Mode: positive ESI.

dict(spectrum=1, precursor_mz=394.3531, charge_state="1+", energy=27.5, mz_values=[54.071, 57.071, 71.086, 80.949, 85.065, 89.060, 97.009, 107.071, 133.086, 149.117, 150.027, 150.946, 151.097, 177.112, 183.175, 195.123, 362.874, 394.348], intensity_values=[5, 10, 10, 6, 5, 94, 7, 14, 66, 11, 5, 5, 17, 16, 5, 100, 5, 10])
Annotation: Likely formula C21H44O5 ([M+NH4]+, ion C21H48NO5+). Likely class: Organooxygen compounds. RT 14.5 min.
Structure candidates for C21H44O5 [M+NH4]+, most likely first: 2-[2-[2-(2-tridecoxyethoxy)ethoxy]ethoxy]ethanol, CCCCCCCCCCCCCOCCOCCOCCOCCO 0.13 | 2-[2-[2-(2-tridecan-7-yloxyethoxy)ethoxy]ethoxy]ethanol, CCCCCCC(CCCCCC)OCCOCCOCCOCCO 0.06 | CCCCCCCCCCCC(C)OCCOCCOCCOCCO (in silico) 0.04 | something else 0.77
Peak assignments: m/z 195.123 C8H19O5+ | m/z 183.175 C12H23O+ | m/z 151.097 C6H15O4+ | m/z 149.117 C7H17O3+ | m/z 107.071 C4H11O3+ | m/z 85.065 C5H9O+ | m/z 71.086 C5H11+ | m/z 57.071 C4H9+

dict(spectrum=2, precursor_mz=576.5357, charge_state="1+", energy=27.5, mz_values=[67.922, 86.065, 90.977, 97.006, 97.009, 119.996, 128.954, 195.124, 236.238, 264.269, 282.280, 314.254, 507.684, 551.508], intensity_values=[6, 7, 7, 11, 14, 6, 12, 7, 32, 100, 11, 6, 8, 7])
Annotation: ceramide; Cer 37:3;O2; C37H69NO3; [M+H]+. RT 14.4 min.
Peak assignments: m/z 282.280 C18H36NO+ | m/z 264.269 C18H34N+ | m/z 236.238 C16H30N+

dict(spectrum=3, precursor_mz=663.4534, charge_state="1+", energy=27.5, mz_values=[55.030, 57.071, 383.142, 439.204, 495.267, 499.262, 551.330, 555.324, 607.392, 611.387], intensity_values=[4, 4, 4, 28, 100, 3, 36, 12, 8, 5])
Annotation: Level 2: Tris(2,4-di-tert-butylphenyl)phosphate | C42H63O4P | [M+H]+ | CC(C)(C)c1ccc(OP(=O)(Oc2ccc(C(C)(C)C)cc2C(C)(C)C)Oc2ccc(C(C)(C)C)cc2C(C)(C)C)c(C(C)(C)C)c1. Compound class: Organic phosphoric acids and derivatives. RT 14.5 min.
Peak assignments: m/z 607.392 C38H56O4P+ | m/z 551.330 C34H48O4P+ | m/z 495.267 C30H40O4P+ | m/z 439.204 C26H32O4P+ | m/z 383.142 C22H24O4P+

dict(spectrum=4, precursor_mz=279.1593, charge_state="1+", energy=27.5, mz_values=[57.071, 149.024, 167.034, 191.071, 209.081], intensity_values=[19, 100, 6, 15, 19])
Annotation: Likely formula C16H22O4 ([M+H]+, ion C16H23O4+). Likely class: Benzene and substituted derivatives. RT 14.4 min.
Structure candidates for C16H22O4 [M+H]+, most likely first: 2-O-pentan-2-yl 1-O-propyl benzene-1,2-dicarboxylate, CCCOC(=O)c1ccccc1C(=O)OC(C)CCC 0.06 | Dibutyl phthalate, CCCCOC(=O)c1ccccc1C(=O)OCCCC 0.04 | Diisobutyl phthalate, CC(C)COC(=O)c1ccccc1C(=O)OCC(C)C 0.03 | something else 0.87
Peak assignments: m/z 209.081 C11H13O4+ | m/z 191.071 C11H11O3+ | m/z 167.034 C8H7O4+ | m/z 149.024 C8H5O3+ | m/z 57.071 C4H9+

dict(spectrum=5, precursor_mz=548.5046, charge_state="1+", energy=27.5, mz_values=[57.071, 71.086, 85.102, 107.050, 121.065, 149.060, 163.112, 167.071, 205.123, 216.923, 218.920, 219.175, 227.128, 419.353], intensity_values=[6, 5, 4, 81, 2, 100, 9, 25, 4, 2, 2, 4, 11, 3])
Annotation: Ion formula C35H66NO3+; adduct and structure open. Likely class: Fatty Acyls. RT 14.4 min.
Peak assignments: m/z 167.071 C9H11O3+ | m/z 163.112 C11H15O+ | m/z 149.060 C9H9O2+ | m/z 107.050 C7H7O+ | m/z 85.102 C6H13+ | m/z 71.086 C5H11+ | m/z 57.071 C4H9+

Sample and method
Source: Homo sapiens
Mass spectrometer: Thermo Q Exactive Orbitrap
Preparation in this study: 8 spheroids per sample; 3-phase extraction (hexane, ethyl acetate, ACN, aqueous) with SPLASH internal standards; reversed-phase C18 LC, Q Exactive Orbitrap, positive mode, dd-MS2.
Material: Adipocyte spheroids
Strain: TERT-hWA
Extract: hexane phase
Time: day 0
Method: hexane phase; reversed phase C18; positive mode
Treatment: adipogenic differentiation cocktail
Project: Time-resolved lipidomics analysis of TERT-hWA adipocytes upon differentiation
